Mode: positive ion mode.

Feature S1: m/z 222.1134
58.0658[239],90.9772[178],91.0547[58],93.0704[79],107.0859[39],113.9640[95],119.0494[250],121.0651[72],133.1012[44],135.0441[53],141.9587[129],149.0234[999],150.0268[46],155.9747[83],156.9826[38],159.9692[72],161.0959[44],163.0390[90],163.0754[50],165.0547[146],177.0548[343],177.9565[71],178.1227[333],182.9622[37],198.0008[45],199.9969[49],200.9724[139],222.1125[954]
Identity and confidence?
The ion is C12H16NO3+. Estimated probability 1.00. Retention time: 15.9 min.
Structure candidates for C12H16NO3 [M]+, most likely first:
  0.10 C[N+](C)(C)CC(=O)c1ccc(C(=O)O)cc1 (in silico)
  0.03 [2-(1,3-benzodioxol-5-yl)-2-oxoethyl]-trimethylazanium, C[N+](C)(C)CC(=O)c1ccc2c(c1)OCO2
  0.87 something else
Peaks:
  222.1125 precursor
  178.1227 C11H16NO+ (CO2 lost)
  177.0548 C10H9O3+ (C2H7N lost)
  165.0547 C9H9O3+ (C3H7N lost)
  163.0754 C10H11O2+ (C2H5NO lost)
  163.0390 C9H7O3+ (C3H9N lost)
  161.0959 C11H13O+ (CH3NO2 lost)
  149.0234 C8H5O3+ (C4H11N lost)
  135.0441 C8H7O2+ (C4H9NO lost)
  133.1012 C10H13+ (C2H3NO3 lost)
  121.0651 C8H9O+ (C4H7NO2 lost)
  119.0494 C8H7O+ (C4H9NO2 lost)
  93.0704 C7H9+ (C5H7NO3 lost)
  91.0547 C7H7+ (C5H9NO3 lost)
  58.0658 C3H8N+ (C9H8O3 lost)

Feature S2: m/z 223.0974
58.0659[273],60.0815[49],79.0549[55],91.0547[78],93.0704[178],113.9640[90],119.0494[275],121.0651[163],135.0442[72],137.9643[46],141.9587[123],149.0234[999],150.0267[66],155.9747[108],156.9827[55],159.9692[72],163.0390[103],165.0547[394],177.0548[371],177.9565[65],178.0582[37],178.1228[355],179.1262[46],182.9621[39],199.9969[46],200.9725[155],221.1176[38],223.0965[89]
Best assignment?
C12H15O4+; most likely C12H14O4 as [M+H]+. No structure assigned. Estimated probability 0.96. Retention time: 16.5 min.
Peaks:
  223.0965 precursor
  177.0548 C10H9O3+ (C2H6O lost)
  165.0547 C9H9O3+ (C3H6O lost)
  163.0390 C9H7O3+ (C3H8O lost)
  149.0234 C8H5O3+ (C4H10O lost)
  135.0442 C8H7O2+ (C4H8O2 lost)
  121.0651 C8H9O+ (C4H6O3 lost)
  119.0494 C8H7O+ (C4H8O3 lost)
  93.0704 C7H9+ (C5H6O4 lost)
  91.0547 C7H7+ (C5H8O4 lost)
  79.0549 C6H7+ (C6H8O4 lost)

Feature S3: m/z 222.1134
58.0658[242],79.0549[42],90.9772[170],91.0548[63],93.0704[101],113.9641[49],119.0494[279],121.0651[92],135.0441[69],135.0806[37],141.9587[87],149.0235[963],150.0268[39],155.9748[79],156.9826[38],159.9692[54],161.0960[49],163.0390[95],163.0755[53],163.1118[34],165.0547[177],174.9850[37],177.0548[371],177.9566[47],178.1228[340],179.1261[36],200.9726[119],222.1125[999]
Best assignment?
The ion is C12H16NO3+. Estimated probability 1.00. Retention time: 16.4 min.
Structure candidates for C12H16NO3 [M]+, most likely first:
  0.10 C[N+](C)(C)CC(=O)c1ccc(C(=O)O)cc1 (in silico)
  0.03 [2-(1,3-benzodioxol-5-yl)-2-oxoethyl]-trimethylazanium, C[N+](C)(C)CC(=O)c1ccc2c(c1)OCO2
  0.87 something else
Peaks:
  222.1125 precursor
  178.1228 C11H16NO+ (CO2 lost)
  177.0548 C10H9O3+ (C2H7N lost)
  165.0547 C9H9O3+ (C3H7N lost)
  163.0755 C10H11O2+ (C2H5NO lost)
  163.0390 C9H7O3+ (C3H9N lost)
  161.0960 C11H13O+ (CH3NO2 lost)
  149.0235 C8H5O3+ (C4H11N lost)
  135.0441 C8H7O2+ (C4H9NO lost)
  121.0651 C8H9O+ (C4H7NO2 lost)
  119.0494 C8H7O+ (C4H9NO2 lost)
  93.0704 C7H9+ (C5H7NO3 lost)
  91.0548 C7H7+ (C5H9NO3 lost)
  79.0549 C6H7+ (C6H9NO3 lost)
  58.0658 C3H8N+ (C9H8O3 lost)

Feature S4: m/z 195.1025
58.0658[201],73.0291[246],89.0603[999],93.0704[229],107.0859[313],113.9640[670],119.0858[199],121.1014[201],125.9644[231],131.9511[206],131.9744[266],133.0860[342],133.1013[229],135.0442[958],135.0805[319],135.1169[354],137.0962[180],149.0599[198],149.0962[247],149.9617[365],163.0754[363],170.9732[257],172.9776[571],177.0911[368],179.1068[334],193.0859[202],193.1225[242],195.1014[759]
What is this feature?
The ion is C11H15O3+. Estimated probability 0.99. Retention time: 15.9 min.
Peaks:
  195.1014 precursor
  177.0911 C11H13O2+ (H2O lost)
  163.0754 C10H11O2+ (CH4O lost)
  149.0962 C10H13O+ (CH2O2 lost)
  149.0599 C9H9O2+ (C2H6O lost)
  137.0962 C9H13O+ (C2H2O2 lost)
  135.0805 C9H11O+ (C2H4O2 lost)
  135.0442 C8H7O2+ (C3H8O lost)
  133.1013 C10H13+ (CH2O3 lost)
  121.1014 C9H13+ (C2H2O3 lost)
  119.0858 C9H11+ (C2H4O3 lost)
  107.0859 C8H11+ (C3H4O3 lost)
  93.0704 C7H9+ (C4H6O3 lost)
  73.0291 C3H5O2+ (C8H10O lost)

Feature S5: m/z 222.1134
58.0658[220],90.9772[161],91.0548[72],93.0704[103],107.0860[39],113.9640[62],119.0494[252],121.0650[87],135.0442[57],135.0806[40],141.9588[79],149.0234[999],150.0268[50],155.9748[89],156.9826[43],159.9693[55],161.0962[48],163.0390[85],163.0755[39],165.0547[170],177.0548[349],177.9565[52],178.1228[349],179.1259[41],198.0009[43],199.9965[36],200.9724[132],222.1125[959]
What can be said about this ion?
The ion is C12H16NO3+. Estimated probability 1.00. Retention time: 16.1 min.
Structure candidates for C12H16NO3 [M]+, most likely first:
  0.10 C[N+](C)(C)CC(=O)c1ccc(C(=O)O)cc1 (in silico)
  0.03 [2-(1,3-benzodioxol-5-yl)-2-oxoethyl]-trimethylazanium, C[N+](C)(C)CC(=O)c1ccc2c(c1)OCO2
  0.87 something else
Peaks:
  222.1125 precursor
  178.1228 C11H16NO+ (CO2 lost)
  177.0548 C10H9O3+ (C2H7N lost)
  165.0547 C9H9O3+ (C3H7N lost)
  163.0390 C9H7O3+ (C3H9N lost)
  161.0962 C11H13O+ (CH3NO2 lost)
  149.0234 C8H5O3+ (C4H11N lost)
  135.0806 C9H11O+ (C3H5NO2 lost)
  135.0442 C8H7O2+ (C4H9NO lost)
  121.0650 C8H9O+ (C4H7NO2 lost)
  119.0494 C8H7O+ (C4H9NO2 lost)
  93.0704 C7H9+ (C5H7NO3 lost)
  91.0548 C7H7+ (C5H9NO3 lost)
  58.0658 C3H8N+ (C9H8O3 lost)

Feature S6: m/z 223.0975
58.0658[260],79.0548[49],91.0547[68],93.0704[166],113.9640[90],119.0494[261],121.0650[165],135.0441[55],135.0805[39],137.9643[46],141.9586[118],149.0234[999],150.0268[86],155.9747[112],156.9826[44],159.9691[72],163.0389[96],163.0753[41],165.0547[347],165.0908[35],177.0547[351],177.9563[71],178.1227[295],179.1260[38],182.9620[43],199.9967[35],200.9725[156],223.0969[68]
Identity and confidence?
C12H15O4+; most likely C12H14O4 as [M+H]+. No structure assigned. Estimated probability 0.96. Retention time: 16.1 min.
Peaks:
  223.0969 precursor
  177.0547 C10H9O3+ (C2H6O lost)
  165.0547 C9H9O3+ (C3H6O lost)
  163.0753 C10H11O2+ (C2H4O2 lost)
  163.0389 C9H7O3+ (C3H8O lost)
  149.0234 C8H5O3+ (C4H10O lost)
  135.0441 C8H7O2+ (C4H8O2 lost)
  121.0650 C8H9O+ (C4H6O3 lost)
  119.0494 C8H7O+ (C4H8O3 lost)
  93.0704 C7H9+ (C5H6O4 lost)
  91.0547 C7H7+ (C5H8O4 lost)
  79.0548 C6H7+ (C6H8O4 lost)

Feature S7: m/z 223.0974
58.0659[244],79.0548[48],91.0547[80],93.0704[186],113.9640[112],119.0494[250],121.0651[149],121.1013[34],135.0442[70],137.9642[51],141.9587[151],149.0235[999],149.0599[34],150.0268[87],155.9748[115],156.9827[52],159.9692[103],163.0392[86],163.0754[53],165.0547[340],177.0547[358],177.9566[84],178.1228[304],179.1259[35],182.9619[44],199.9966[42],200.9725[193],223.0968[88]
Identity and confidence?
C12H15O4+; most likely C12H14O4 as [M+H]+. No structure assigned. Estimated probability 0.96. Retention time: 15.9 min.
Peaks:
  223.0968 precursor
  177.0547 C10H9O3+ (C2H6O lost)
  165.0547 C9H9O3+ (C3H6O lost)
  163.0754 C10H11O2+ (C2H4O2 lost)
  163.0392 C9H7O3+ (C3H8O lost)
  149.0235 C8H5O3+ (C4H10O lost)
  135.0442 C8H7O2+ (C4H8O2 lost)
  121.0651 C8H9O+ (C4H6O3 lost)
  119.0494 C8H7O+ (C4H8O3 lost)
  93.0704 C7H9+ (C5H6O4 lost)
  91.0547 C7H7+ (C5H8O4 lost)
  79.0548 C6H7+ (C6H8O4 lost)

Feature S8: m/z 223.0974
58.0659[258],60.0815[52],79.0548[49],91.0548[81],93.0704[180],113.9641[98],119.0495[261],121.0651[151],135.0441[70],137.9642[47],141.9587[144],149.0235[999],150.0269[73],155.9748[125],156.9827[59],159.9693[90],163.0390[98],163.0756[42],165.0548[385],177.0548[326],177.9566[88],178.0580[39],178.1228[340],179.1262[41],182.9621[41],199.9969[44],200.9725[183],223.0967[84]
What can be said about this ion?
C12H15O4+; most likely C12H14O4 as [M+H]+. No structure assigned. Estimated probability 0.96. Retention time: 16.0 min.
Peaks:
  223.0967 precursor
  177.0548 C10H9O3+ (C2H6O lost)
  165.0548 C9H9O3+ (C3H6O lost)
  163.0756 C10H11O2+ (C2H4O2 lost)
  163.0390 C9H7O3+ (C3H8O lost)
  149.0235 C8H5O3+ (C4H10O lost)
  135.0441 C8H7O2+ (C4H8O2 lost)
  121.0651 C8H9O+ (C4H6O3 lost)
  119.0495 C8H7O+ (C4H8O3 lost)
  93.0704 C7H9+ (C5H6O4 lost)
  91.0548 C7H7+ (C5H8O4 lost)
  79.0548 C6H7+ (C6H8O4 lost)

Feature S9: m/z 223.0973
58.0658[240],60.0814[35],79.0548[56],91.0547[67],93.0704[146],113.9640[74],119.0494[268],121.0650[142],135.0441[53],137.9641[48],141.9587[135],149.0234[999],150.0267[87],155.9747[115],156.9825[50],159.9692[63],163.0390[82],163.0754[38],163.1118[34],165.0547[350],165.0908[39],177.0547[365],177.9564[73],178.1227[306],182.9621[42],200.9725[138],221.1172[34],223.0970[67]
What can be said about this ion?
C12H15O4+; most likely C12H14O4 as [M+H]+. No structure assigned. Estimated probability 0.96. Retention time: 16.3 min.
Peaks:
  223.0970 precursor
  177.0547 C10H9O3+ (C2H6O lost)
  165.0547 C9H9O3+ (C3H6O lost)
  163.0390 C9H7O3+ (C3H8O lost)
  149.0234 C8H5O3+ (C4H10O lost)
  135.0441 C8H7O2+ (C4H8O2 lost)
  121.0650 C8H9O+ (C4H6O3 lost)
  119.0494 C8H7O+ (C4H8O3 lost)
  93.0704 C7H9+ (C5H6O4 lost)
  91.0547 C7H7+ (C5H8O4 lost)
  79.0548 C6H7+ (C6H8O4 lost)

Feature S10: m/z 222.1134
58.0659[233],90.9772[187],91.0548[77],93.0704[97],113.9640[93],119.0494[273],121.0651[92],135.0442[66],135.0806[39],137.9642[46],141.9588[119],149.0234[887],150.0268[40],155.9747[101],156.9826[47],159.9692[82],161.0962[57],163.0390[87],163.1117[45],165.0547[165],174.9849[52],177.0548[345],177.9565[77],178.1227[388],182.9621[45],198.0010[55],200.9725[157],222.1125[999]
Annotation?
The ion is C12H16NO3+. Estimated probability 1.00. Retention time: 15.7 min.
Structure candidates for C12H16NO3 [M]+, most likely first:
  0.10 C[N+](C)(C)CC(=O)c1ccc(C(=O)O)cc1 (in silico)
  0.03 [2-(1,3-benzodioxol-5-yl)-2-oxoethyl]-trimethylazanium, C[N+](C)(C)CC(=O)c1ccc2c(c1)OCO2
  0.87 something else
Peaks:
  222.1125 precursor
  178.1227 C11H16NO+ (CO2 lost)
  177.0548 C10H9O3+ (C2H7N lost)
  165.0547 C9H9O3+ (C3H7N lost)
  163.1117 C11H15O+ (CHNO2 lost)
  163.0390 C9H7O3+ (C3H9N lost)
  161.0962 C11H13O+ (CH3NO2 lost)
  149.0234 C8H5O3+ (C4H11N lost)
  135.0806 C9H11O+ (C3H5NO2 lost)
  135.0442 C8H7O2+ (C4H9NO lost)
  121.0651 C8H9O+ (C4H7NO2 lost)
  119.0494 C8H7O+ (C4H9NO2 lost)
  93.0704 C7H9+ (C5H7NO3 lost)
  91.0548 C7H7+ (C5H9NO3 lost)
  58.0659 C3H8N+ (C9H8O3 lost)

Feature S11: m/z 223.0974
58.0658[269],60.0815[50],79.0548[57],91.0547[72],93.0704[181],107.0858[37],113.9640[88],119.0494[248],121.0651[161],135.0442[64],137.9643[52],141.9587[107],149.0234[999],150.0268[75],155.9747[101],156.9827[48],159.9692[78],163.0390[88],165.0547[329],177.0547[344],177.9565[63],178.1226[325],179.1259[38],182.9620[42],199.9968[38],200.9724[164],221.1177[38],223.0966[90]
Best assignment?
C12H15O4+; most likely C12H14O4 as [M+H]+. No structure assigned. Estimated probability 0.96. Retention time: 16.2 min.
Peaks:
  223.0966 precursor
  177.0547 C10H9O3+ (C2H6O lost)
  165.0547 C9H9O3+ (C3H6O lost)
  163.0390 C9H7O3+ (C3H8O lost)
  149.0234 C8H5O3+ (C4H10O lost)
  135.0442 C8H7O2+ (C4H8O2 lost)
  121.0651 C8H9O+ (C4H6O3 lost)
  119.0494 C8H7O+ (C4H8O3 lost)
  93.0704 C7H9+ (C5H6O4 lost)
  91.0547 C7H7+ (C5H8O4 lost)
  79.0548 C6H7+ (C6H8O4 lost)

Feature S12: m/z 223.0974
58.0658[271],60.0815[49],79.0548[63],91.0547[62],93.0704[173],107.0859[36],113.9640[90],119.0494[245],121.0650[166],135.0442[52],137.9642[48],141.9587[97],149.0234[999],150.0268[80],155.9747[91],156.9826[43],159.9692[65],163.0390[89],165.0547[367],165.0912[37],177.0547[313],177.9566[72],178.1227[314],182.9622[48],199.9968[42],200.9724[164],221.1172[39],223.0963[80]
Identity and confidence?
C12H15O4+; most likely C12H14O4 as [M+H]+. No structure assigned. Estimated probability 0.96. Retention time: 16.4 min.
Peaks:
  223.0963 precursor
  177.0547 C10H9O3+ (C2H6O lost)
  165.0547 C9H9O3+ (C3H6O lost)
  163.0390 C9H7O3+ (C3H8O lost)
  149.0234 C8H5O3+ (C4H10O lost)
  135.0442 C8H7O2+ (C4H8O2 lost)
  121.0650 C8H9O+ (C4H6O3 lost)
  119.0494 C8H7O+ (C4H8O3 lost)
  93.0704 C7H9+ (C5H6O4 lost)
  91.0547 C7H7+ (C5H8O4 lost)
  79.0548 C6H7+ (C6H8O4 lost)

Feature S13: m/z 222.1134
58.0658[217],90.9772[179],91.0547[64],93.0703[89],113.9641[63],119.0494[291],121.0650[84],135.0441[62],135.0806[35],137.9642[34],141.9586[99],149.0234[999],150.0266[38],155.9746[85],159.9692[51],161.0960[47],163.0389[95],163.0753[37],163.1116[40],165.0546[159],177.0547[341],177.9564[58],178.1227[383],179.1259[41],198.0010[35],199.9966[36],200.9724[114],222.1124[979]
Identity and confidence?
The ion is C12H16NO3+. Estimated probability 1.00. Retention time: 16.3 min.
Structure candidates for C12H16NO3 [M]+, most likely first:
  0.10 C[N+](C)(C)CC(=O)c1ccc(C(=O)O)cc1 (in silico)
  0.03 [2-(1,3-benzodioxol-5-yl)-2-oxoethyl]-trimethylazanium, C[N+](C)(C)CC(=O)c1ccc2c(c1)OCO2
  0.87 something else
Peaks:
  222.1124 precursor
  178.1227 C11H16NO+ (CO2 lost)
  177.0547 C10H9O3+ (C2H7N lost)
  165.0546 C9H9O3+ (C3H7N lost)
  163.1116 C11H15O+ (CHNO2 lost)
  163.0389 C9H7O3+ (C3H9N lost)
  161.0960 C11H13O+ (CH3NO2 lost)
  149.0234 C8H5O3+ (C4H11N lost)
  135.0441 C8H7O2+ (C4H9NO lost)
  121.0650 C8H9O+ (C4H7NO2 lost)
  119.0494 C8H7O+ (C4H9NO2 lost)
  93.0703 C7H9+ (C5H7NO3 lost)
  91.0547 C7H7+ (C5H9NO3 lost)
  58.0658 C3H8N+ (C9H8O3 lost)

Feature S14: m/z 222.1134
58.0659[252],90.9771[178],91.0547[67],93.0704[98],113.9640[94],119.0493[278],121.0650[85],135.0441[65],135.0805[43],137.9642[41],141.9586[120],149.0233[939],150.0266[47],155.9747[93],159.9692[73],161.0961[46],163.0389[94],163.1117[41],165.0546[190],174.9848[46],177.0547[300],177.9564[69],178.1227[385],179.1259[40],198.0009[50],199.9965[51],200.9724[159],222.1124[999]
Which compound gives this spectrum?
The ion is C12H16NO3+. Estimated probability 1.00. Retention time: 15.8 min.
Structure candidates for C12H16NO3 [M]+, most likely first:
  0.10 C[N+](C)(C)CC(=O)c1ccc(C(=O)O)cc1 (in silico)
  0.03 [2-(1,3-benzodioxol-5-yl)-2-oxoethyl]-trimethylazanium, C[N+](C)(C)CC(=O)c1ccc2c(c1)OCO2
  0.87 something else
Peaks:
  222.1124 precursor
  178.1227 C11H16NO+ (CO2 lost)
  177.0547 C10H9O3+ (C2H7N lost)
  165.0546 C9H9O3+ (C3H7N lost)
  163.1117 C11H15O+ (CHNO2 lost)
  163.0389 C9H7O3+ (C3H9N lost)
  161.0961 C11H13O+ (CH3NO2 lost)
  149.0233 C8H5O3+ (C4H11N lost)
  135.0805 C9H11O+ (C3H5NO2 lost)
  135.0441 C8H7O2+ (C4H9NO lost)
  121.0650 C8H9O+ (C4H7NO2 lost)
  119.0493 C8H7O+ (C4H9NO2 lost)
  93.0704 C7H9+ (C5H7NO3 lost)
  91.0547 C7H7+ (C5H9NO3 lost)
  58.0659 C3H8N+ (C9H8O3 lost)

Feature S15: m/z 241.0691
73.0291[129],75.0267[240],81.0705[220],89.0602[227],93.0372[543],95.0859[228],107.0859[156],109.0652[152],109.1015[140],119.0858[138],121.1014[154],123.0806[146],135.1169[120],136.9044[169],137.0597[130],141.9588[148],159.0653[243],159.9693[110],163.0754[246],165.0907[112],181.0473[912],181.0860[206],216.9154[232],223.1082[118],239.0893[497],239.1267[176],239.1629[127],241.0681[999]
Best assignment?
C9H14NaO6+; most likely C9H14O6 as [M+Na]+. No structure assigned. Estimated probability 0.97. Retention time: 16.0 min.
Structure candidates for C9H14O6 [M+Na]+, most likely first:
  0.19 triacetin, CC(=O)OCC(COC(C)=O)OC(C)=O
  0.81 something else
Peaks:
  241.0681 precursor
  181.0473 C7H10NaO4+ (C2H4O2 lost)
  159.0653 C7H11O4+ (C2H3NaO2 lost)
  137.0597 C8H9O2+ (CH5NaO4 lost)
  123.0806 C8H11O+ (CH3NaO5 lost)
  109.0652 C7H9O+ (C2H5NaO5 lost)
  95.0859 C7H11+ (C2H3NaO6 lost)
  89.0602 C4H9O2+ (C5H5NaO4 lost)
  81.0705 C6H9+ (C3H5NaO6 lost)
  73.0291 C3H5O2+ (C6H9NaO4 lost)

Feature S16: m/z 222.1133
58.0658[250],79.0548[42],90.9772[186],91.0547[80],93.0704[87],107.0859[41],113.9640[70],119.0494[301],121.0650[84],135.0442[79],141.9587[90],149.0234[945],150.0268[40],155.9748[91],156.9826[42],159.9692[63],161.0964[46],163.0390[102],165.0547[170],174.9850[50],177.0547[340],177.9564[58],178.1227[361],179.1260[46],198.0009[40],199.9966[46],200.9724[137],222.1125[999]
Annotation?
The ion is C12H16NO3+. Estimated probability 1.00. Retention time: 16.0 min.
Structure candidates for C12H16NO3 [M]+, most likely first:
  0.10 C[N+](C)(C)CC(=O)c1ccc(C(=O)O)cc1 (in silico)
  0.03 [2-(1,3-benzodioxol-5-yl)-2-oxoethyl]-trimethylazanium, C[N+](C)(C)CC(=O)c1ccc2c(c1)OCO2
  0.87 something else
Peaks:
  222.1125 precursor
  178.1227 C11H16NO+ (CO2 lost)
  177.0547 C10H9O3+ (C2H7N lost)
  165.0547 C9H9O3+ (C3H7N lost)
  163.0390 C9H7O3+ (C3H9N lost)
  161.0964 C11H13O+ (CH3NO2 lost)
  149.0234 C8H5O3+ (C4H11N lost)
  135.0442 C8H7O2+ (C4H9NO lost)
  121.0650 C8H9O+ (C4H7NO2 lost)
  119.0494 C8H7O+ (C4H9NO2 lost)
  107.0859 C8H11+ (C4H5NO3 lost)
  93.0704 C7H9+ (C5H7NO3 lost)
  91.0547 C7H7+ (C5H9NO3 lost)
  79.0548 C6H7+ (C6H9NO3 lost)
  58.0658 C3H8N+ (C9H8O3 lost)

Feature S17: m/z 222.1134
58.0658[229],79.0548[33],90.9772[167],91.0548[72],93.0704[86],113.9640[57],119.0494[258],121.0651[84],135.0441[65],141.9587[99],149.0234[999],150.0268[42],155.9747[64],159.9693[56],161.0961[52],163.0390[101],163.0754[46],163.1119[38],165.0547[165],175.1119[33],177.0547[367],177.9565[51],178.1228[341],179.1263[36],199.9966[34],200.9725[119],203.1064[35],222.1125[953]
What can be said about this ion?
The ion is C12H16NO3+. Estimated probability 1.00. Retention time: 16.5 min.
Structure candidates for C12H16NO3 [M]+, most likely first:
  0.10 C[N+](C)(C)CC(=O)c1ccc(C(=O)O)cc1 (in silico)
  0.03 [2-(1,3-benzodioxol-5-yl)-2-oxoethyl]-trimethylazanium, C[N+](C)(C)CC(=O)c1ccc2c(c1)OCO2
  0.87 something else
Peaks:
  222.1125 precursor
  178.1228 C11H16NO+ (CO2 lost)
  177.0547 C10H9O3+ (C2H7N lost)
  165.0547 C9H9O3+ (C3H7N lost)
  163.0754 C10H11O2+ (C2H5NO lost)
  163.0390 C9H7O3+ (C3H9N lost)
  161.0961 C11H13O+ (CH3NO2 lost)
  149.0234 C8H5O3+ (C4H11N lost)
  135.0441 C8H7O2+ (C4H9NO lost)
  121.0651 C8H9O+ (C4H7NO2 lost)
  119.0494 C8H7O+ (C4H9NO2 lost)
  93.0704 C7H9+ (C5H7NO3 lost)
  91.0548 C7H7+ (C5H9NO3 lost)
  58.0658 C3H8N+ (C9H8O3 lost)

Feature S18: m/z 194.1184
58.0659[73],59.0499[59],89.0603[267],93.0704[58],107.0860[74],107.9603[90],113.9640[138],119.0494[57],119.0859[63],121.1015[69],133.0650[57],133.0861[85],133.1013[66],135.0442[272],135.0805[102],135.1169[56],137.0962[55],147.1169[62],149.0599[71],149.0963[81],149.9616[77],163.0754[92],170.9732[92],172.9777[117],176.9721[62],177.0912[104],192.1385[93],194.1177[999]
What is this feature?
The ion is C11H16NO2+. Estimated probability 0.99. Retention time: 15.9 min.
Structure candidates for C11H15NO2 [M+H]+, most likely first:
  0.06 3,4-Methylenedioxy-N-methylamphetamine (MDMA), CNC(C)Cc1ccc2c(c1)OCO2
  0.04 1,3-Benzodioxolylbutanamine, CCC(N)Cc1ccc2c(c1)OCO2
  0.90 something else
Peaks:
  194.1177 precursor
  177.0912 C11H13O2+ (NH3 lost)
  163.0754 C10H11O2+ (CH5N lost)
  149.0963 C10H13O+ (CH3NO lost)
  149.0599 C9H9O2+ (C2H7N lost)
  137.0962 C9H13O+ (C2H3NO lost)
  135.1169 C10H15+ (CHNO2 lost)
  135.0805 C9H11O+ (C2H5NO lost)
  135.0442 C8H7O2+ (C3H9N lost)
  133.1013 C10H13+ (CH3NO2 lost)
  133.0650 C9H9O+ (C2H7NO lost)
  121.1015 C9H13+ (C2H3NO2 lost)
  119.0859 C9H11+ (C2H5NO2 lost)
  119.0494 C8H7O+ (C3H9NO lost)
  107.0860 C8H11+ (C3H5NO2 lost)
  93.0704 C7H9+ (C4H7NO2 lost)
  59.0499 C3H7O+ (C8H9NO lost)
  58.0659 C3H8N+ (C8H8O2 lost)

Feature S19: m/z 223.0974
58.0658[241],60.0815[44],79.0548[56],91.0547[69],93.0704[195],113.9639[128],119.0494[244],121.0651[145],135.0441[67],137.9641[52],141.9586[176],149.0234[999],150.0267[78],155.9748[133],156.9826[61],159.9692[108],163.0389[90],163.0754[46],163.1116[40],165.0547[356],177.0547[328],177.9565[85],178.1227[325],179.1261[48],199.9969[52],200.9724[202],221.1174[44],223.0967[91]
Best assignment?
C12H15O4+; most likely C12H14O4 as [M+H]+. No structure assigned. Estimated probability 0.96. Retention time: 15.8 min.
Peaks:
  223.0967 precursor
  177.0547 C10H9O3+ (C2H6O lost)
  165.0547 C9H9O3+ (C3H6O lost)
  163.0754 C10H11O2+ (C2H4O2 lost)
  163.0389 C9H7O3+ (C3H8O lost)
  149.0234 C8H5O3+ (C4H10O lost)
  135.0441 C8H7O2+ (C4H8O2 lost)
  121.0651 C8H9O+ (C4H6O3 lost)
  119.0494 C8H7O+ (C4H8O3 lost)
  93.0704 C7H9+ (C5H6O4 lost)
  91.0547 C7H7+ (C5H8O4 lost)
  79.0548 C6H7+ (C6H8O4 lost)

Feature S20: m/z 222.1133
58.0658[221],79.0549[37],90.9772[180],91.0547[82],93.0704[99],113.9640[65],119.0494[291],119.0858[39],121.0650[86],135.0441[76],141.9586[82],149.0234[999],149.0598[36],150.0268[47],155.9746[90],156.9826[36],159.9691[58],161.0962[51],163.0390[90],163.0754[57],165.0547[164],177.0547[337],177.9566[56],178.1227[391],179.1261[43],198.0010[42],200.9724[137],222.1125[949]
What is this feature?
The ion is C12H16NO3+. Estimated probability 1.00. Retention time: 16.2 min.
Structure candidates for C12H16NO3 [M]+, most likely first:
  0.10 C[N+](C)(C)CC(=O)c1ccc(C(=O)O)cc1 (in silico)
  0.03 [2-(1,3-benzodioxol-5-yl)-2-oxoethyl]-trimethylazanium, C[N+](C)(C)CC(=O)c1ccc2c(c1)OCO2
  0.87 something else
Peaks:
  222.1125 precursor
  178.1227 C11H16NO+ (CO2 lost)
  177.0547 C10H9O3+ (C2H7N lost)
  165.0547 C9H9O3+ (C3H7N lost)
  163.0754 C10H11O2+ (C2H5NO lost)
  163.0390 C9H7O3+ (C3H9N lost)
  161.0962 C11H13O+ (CH3NO2 lost)
  149.0234 C8H5O3+ (C4H11N lost)
  135.0441 C8H7O2+ (C4H9NO lost)
  121.0650 C8H9O+ (C4H7NO2 lost)
  119.0494 C8H7O+ (C4H9NO2 lost)
  93.0704 C7H9+ (C5H7NO3 lost)
  91.0547 C7H7+ (C5H9NO3 lost)
  58.0658 C3H8N+ (C9H8O3 lost)

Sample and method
Listed for the study as a whole: Synechococcus, environmental samples
MS platform: Q Exactive HF-X
Preparation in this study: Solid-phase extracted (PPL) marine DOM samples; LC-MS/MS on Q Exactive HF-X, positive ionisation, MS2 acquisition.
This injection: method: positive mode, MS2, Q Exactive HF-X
Title: DOM Interlab-LCMS 2021 - lab 18
MassIVE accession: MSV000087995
